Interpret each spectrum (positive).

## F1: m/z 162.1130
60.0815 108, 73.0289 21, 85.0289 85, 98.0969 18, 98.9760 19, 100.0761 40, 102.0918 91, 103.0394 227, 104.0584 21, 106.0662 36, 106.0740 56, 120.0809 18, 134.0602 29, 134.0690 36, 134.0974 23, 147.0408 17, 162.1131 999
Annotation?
Ion formula C7H16NO3+; adduct and structure open. RT 727 s.
Peak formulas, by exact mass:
- 60.0815 C3H10N+
- 73.0289 C3H5O2+
- 85.0289 C4H5O2+
- 98.0969 C6H12N+
- 100.0761 C5H10NO+
- 102.0918 C5H12NO+
- 103.0394 C4H7O3+
- 162.1131 C7H16NO3+ precursor

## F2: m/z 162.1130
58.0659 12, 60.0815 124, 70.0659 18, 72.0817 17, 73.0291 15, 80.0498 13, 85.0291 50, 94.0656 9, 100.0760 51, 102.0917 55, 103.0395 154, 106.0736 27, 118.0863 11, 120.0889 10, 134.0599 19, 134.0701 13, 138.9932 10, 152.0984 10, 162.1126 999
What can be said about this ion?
Ion formula C7H16NO3+; adduct and structure open. Likely class: Organonitrogen compounds. RT 725 s.
Peak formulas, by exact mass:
- 58.0659 C3H8N+
- 60.0815 C3H10N+
- 70.0659 C4H8N+
- 72.0817 C4H10N+
- 73.0291 C3H5O2+
- 80.0498 C5H6N+
- 85.0291 C4H5O2+
- 94.0656 C6H8N+
- 100.0760 C5H10NO+
- 102.0917 C5H12NO+
- 103.0395 C4H7O3+
- 118.0863 C5H12NO2+
- 162.1126 C7H16NO3+ precursor

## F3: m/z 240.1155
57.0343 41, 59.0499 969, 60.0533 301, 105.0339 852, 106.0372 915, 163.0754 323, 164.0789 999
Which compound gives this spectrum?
Unknown. RT 272 s.

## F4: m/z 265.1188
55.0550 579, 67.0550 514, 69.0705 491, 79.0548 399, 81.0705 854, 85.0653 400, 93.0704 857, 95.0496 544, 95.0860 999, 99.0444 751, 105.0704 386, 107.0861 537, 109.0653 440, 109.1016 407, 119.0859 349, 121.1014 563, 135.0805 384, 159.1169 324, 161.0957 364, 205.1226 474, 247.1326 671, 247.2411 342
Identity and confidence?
Ion formula C13H17N2O4+; adduct and structure open. RT 426 s.
Peak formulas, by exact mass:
- 55.0550 C4H7+
- 67.0550 C5H7+
- 69.0705 C5H9+
- 79.0548 C6H7+
- 81.0705 C6H9+
- 85.0653 C5H9O+
- 93.0704 C7H9+
- 95.0496 C6H7O+
- 95.0860 C7H11+
- 99.0444 C5H7O2+
- 105.0704 C8H9+
- 107.0861 C8H11+
- 109.0653 C7H9O+
- 109.1016 C8H13+
- 119.0859 C9H11+
- 121.1014 C9H13+
- 135.0805 C9H11O+
- 159.1169 C12H15+
- 161.0957 C11H13O+

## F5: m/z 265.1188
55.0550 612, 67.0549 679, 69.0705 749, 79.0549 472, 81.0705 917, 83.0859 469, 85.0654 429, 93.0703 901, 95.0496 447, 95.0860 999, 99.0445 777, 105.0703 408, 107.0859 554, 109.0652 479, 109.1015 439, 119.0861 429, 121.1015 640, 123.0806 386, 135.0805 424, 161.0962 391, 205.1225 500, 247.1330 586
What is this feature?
Ion formula C13H17N2O4+; adduct and structure open. RT 422 s.
Peak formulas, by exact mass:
- 55.0550 C4H7+
- 67.0549 C5H7+
- 69.0705 C5H9+
- 79.0549 C6H7+
- 81.0705 C6H9+
- 83.0859 C6H11+
- 85.0654 C5H9O+
- 93.0703 C7H9+
- 95.0496 C6H7O+
- 95.0860 C7H11+
- 99.0445 C5H7O2+
- 105.0703 C8H9+
- 107.0859 C8H11+
- 109.0652 C7H9O+
- 109.1015 C8H13+
- 119.0861 C9H11+
- 121.1015 C9H13+
- 135.0805 C9H11O+
- 161.0962 C11H13O+

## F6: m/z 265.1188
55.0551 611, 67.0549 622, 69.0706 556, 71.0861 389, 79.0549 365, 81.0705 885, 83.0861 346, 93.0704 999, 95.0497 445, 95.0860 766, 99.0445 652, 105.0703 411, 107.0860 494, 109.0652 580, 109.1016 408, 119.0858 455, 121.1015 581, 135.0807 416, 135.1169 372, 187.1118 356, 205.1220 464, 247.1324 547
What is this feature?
Ion formula C13H17N2O4+; adduct and structure open. RT 425 s.
Peak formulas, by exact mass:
- 55.0551 C4H7+
- 67.0549 C5H7+
- 69.0706 C5H9+
- 71.0861 C5H11+
- 79.0549 C6H7+
- 81.0705 C6H9+
- 83.0861 C6H11+
- 93.0704 C7H9+
- 95.0497 C6H7O+
- 95.0860 C7H11+
- 99.0445 C5H7O2+
- 105.0703 C8H9+
- 107.0860 C8H11+
- 109.0652 C7H9O+
- 109.1016 C8H13+
- 119.0858 C9H11+
- 121.1015 C9H13+
- 135.0807 C9H11O+
- 135.1169 C10H15+

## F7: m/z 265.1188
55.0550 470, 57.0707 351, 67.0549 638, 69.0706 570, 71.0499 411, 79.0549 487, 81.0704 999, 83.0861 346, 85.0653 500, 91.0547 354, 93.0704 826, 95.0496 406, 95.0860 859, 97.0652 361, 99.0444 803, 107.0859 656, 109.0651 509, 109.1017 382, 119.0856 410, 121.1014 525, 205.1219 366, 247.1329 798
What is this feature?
Ion formula C13H17N2O4+; adduct and structure open. RT 442 s.
Peak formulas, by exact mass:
- 55.0550 C4H7+
- 57.0707 C4H9+
- 67.0549 C5H7+
- 69.0706 C5H9+
- 71.0499 C4H7O+
- 79.0549 C6H7+
- 81.0704 C6H9+
- 83.0861 C6H11+
- 85.0653 C5H9O+
- 91.0547 C7H7+
- 93.0704 C7H9+
- 95.0496 C6H7O+
- 95.0860 C7H11+
- 97.0652 C6H9O+
- 99.0444 C5H7O2+
- 107.0859 C8H11+
- 109.0651 C7H9O+
- 109.1017 C8H13+
- 119.0856 C9H11+
- 121.1014 C9H13+

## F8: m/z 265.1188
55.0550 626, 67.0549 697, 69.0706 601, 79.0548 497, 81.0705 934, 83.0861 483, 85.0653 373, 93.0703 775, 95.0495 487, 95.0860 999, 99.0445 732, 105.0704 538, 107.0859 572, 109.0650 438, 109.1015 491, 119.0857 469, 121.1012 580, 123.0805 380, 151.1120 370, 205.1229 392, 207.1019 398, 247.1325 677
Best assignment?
Ion formula C13H17N2O4+; adduct and structure open. RT 423 s.
Peak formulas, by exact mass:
- 55.0550 C4H7+
- 67.0549 C5H7+
- 69.0706 C5H9+
- 79.0548 C6H7+
- 81.0705 C6H9+
- 83.0861 C6H11+
- 85.0653 C5H9O+
- 93.0703 C7H9+
- 95.0495 C6H7O+
- 95.0860 C7H11+
- 99.0445 C5H7O2+
- 105.0704 C8H9+
- 107.0859 C8H11+
- 109.0650 C7H9O+
- 109.1015 C8H13+
- 119.0857 C9H11+
- 121.1012 C9H13+
- 151.1120 C10H15O+
- 207.1019 C12H15O3+

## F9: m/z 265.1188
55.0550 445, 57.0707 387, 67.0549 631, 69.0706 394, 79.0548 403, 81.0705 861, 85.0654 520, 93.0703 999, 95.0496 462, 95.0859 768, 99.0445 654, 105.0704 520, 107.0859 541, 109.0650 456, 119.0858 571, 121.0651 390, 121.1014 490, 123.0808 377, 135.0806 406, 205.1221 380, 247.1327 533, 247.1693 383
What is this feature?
Ion formula C13H17N2O4+; adduct and structure open. RT 393 s.
Peak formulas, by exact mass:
- 55.0550 C4H7+
- 57.0707 C4H9+
- 67.0549 C5H7+
- 69.0706 C5H9+
- 79.0548 C6H7+
- 81.0705 C6H9+
- 85.0654 C5H9O+
- 93.0703 C7H9+
- 95.0496 C6H7O+
- 95.0859 C7H11+
- 99.0445 C5H7O2+
- 105.0704 C8H9+
- 107.0859 C8H11+
- 109.0650 C7H9O+
- 119.0858 C9H11+
- 121.0651 C8H9O+
- 121.1014 C9H13+
- 135.0806 C9H11O+

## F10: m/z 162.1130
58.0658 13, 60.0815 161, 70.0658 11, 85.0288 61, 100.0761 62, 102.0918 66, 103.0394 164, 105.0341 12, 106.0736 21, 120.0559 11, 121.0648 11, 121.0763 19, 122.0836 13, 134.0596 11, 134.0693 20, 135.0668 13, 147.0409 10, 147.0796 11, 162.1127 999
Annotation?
Ion formula C7H16NO3+; adduct and structure open. RT 725 s.
Peak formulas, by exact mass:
- 58.0658 C3H8N+
- 60.0815 C3H10N+
- 70.0658 C4H8N+
- 85.0288 C4H5O2+
- 100.0761 C5H10NO+
- 102.0918 C5H12NO+
- 103.0394 C4H7O3+
- 162.1127 C7H16NO3+ precursor

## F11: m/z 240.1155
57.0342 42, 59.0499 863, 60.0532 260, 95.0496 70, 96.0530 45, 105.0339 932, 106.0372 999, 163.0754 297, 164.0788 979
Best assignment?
No annotation. RT 275 s.

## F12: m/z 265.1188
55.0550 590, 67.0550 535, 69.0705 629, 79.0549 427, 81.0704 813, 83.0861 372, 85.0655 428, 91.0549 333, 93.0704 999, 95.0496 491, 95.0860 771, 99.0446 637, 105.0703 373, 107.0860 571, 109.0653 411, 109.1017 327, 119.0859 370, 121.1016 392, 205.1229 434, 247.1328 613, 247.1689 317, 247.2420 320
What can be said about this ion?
Ion formula C13H17N2O4+; adduct and structure open. RT 424 s.
Peak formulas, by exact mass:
- 55.0550 C4H7+
- 67.0550 C5H7+
- 69.0705 C5H9+
- 79.0549 C6H7+
- 81.0704 C6H9+
- 83.0861 C6H11+
- 85.0655 C5H9O+
- 91.0549 C7H7+
- 93.0704 C7H9+
- 95.0496 C6H7O+
- 95.0860 C7H11+
- 99.0446 C5H7O2+
- 105.0703 C8H9+
- 107.0860 C8H11+
- 109.0653 C7H9O+
- 109.1017 C8H13+
- 119.0859 C9H11+
- 121.1016 C9H13+

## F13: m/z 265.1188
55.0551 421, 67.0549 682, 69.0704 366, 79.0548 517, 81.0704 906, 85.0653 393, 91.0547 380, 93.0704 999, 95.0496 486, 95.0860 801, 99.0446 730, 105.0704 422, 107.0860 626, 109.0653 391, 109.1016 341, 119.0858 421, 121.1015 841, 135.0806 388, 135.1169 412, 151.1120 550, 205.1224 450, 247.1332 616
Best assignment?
Ion formula C13H17N2O4+; adduct and structure open. RT 409 s.
Peak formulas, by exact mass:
- 55.0551 C4H7+
- 67.0549 C5H7+
- 69.0704 C5H9+
- 79.0548 C6H7+
- 81.0704 C6H9+
- 85.0653 C5H9O+
- 91.0547 C7H7+
- 93.0704 C7H9+
- 95.0496 C6H7O+
- 95.0860 C7H11+
- 99.0446 C5H7O2+
- 105.0704 C8H9+
- 107.0860 C8H11+
- 109.0653 C7H9O+
- 109.1016 C8H13+
- 119.0858 C9H11+
- 121.1015 C9H13+
- 135.0806 C9H11O+
- 135.1169 C10H15+
- 151.1120 C10H15O+

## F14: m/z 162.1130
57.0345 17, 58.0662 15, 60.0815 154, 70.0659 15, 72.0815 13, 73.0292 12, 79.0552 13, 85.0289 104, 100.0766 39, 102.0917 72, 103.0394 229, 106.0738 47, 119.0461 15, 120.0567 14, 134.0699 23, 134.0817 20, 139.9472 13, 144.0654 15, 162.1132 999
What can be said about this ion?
Level 3: C7H15NO3 | [M+H]+ | Carnitine or isomer | C[N+](C)(C)CC(O)CC(=O)[O-]. Belongs to Organic nitrogen compounds > Organonitrogen compounds. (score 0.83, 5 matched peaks). RT 726 s.
Peak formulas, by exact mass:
- 57.0345 C3H5O+
- 60.0815 C3H10N+
- 85.0289 C4H5O2+
- 102.0917 C5H12NO+
- 103.0394 C4H7O3+
- 162.1132 C7H16NO3+ precursor

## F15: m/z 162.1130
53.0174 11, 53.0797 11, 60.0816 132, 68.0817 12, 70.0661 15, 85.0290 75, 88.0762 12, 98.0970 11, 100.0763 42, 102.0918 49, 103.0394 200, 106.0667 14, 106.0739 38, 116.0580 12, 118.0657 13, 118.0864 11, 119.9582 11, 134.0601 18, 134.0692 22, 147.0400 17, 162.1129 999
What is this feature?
Ion formula C7H16NO3+; adduct and structure open. RT 726 s.
Peak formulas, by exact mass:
- 60.0816 C3H10N+
- 70.0661 C4H8N+
- 85.0290 C4H5O2+
- 88.0762 C4H10NO+
- 98.0970 C6H12N+
- 100.0763 C5H10NO+
- 102.0918 C5H12NO+
- 103.0394 C4H7O3+
- 118.0864 C5H12NO2+
- 162.1129 C7H16NO3+ precursor

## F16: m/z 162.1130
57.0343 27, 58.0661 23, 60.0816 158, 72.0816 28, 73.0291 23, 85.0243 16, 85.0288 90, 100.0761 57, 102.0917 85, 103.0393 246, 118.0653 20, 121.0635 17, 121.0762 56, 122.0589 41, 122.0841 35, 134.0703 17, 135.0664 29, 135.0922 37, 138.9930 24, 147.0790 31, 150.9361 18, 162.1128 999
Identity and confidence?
Ion formula C7H16NO3+; adduct and structure open. RT 724 s.
Peak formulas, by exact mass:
- 57.0343 C3H5O+
- 58.0661 C3H8N+
- 60.0816 C3H10N+
- 72.0816 C4H10N+
- 73.0291 C3H5O2+
- 85.0288 C4H5O2+
- 100.0761 C5H10NO+
- 102.0917 C5H12NO+
- 103.0393 C4H7O3+
- 162.1128 C7H16NO3+ precursor

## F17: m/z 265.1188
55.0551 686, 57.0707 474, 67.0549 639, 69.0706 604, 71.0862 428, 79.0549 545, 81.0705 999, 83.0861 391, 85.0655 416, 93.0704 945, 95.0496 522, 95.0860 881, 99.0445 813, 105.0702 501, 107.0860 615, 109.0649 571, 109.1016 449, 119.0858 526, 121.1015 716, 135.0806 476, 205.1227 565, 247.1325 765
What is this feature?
Ion formula C13H17N2O4+; adduct and structure open. RT 426 s.
Peak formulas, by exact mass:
- 55.0551 C4H7+
- 57.0707 C4H9+
- 67.0549 C5H7+
- 69.0706 C5H9+
- 71.0862 C5H11+
- 79.0549 C6H7+
- 81.0705 C6H9+
- 83.0861 C6H11+
- 85.0655 C5H9O+
- 93.0704 C7H9+
- 95.0496 C6H7O+
- 95.0860 C7H11+
- 99.0445 C5H7O2+
- 105.0702 C8H9+
- 107.0860 C8H11+
- 109.0649 C7H9O+
- 109.1016 C8H13+
- 119.0858 C9H11+
- 121.1015 C9H13+
- 135.0806 C9H11O+

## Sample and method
Source given for the study: chemicals
Instrument: Q Exactive Plus
Setting: Bench surface
Time: 45 min
Material: phenylacetyl L-glutamine
Dose: 10 uM
Project: Swabbing Project Massive Documents data
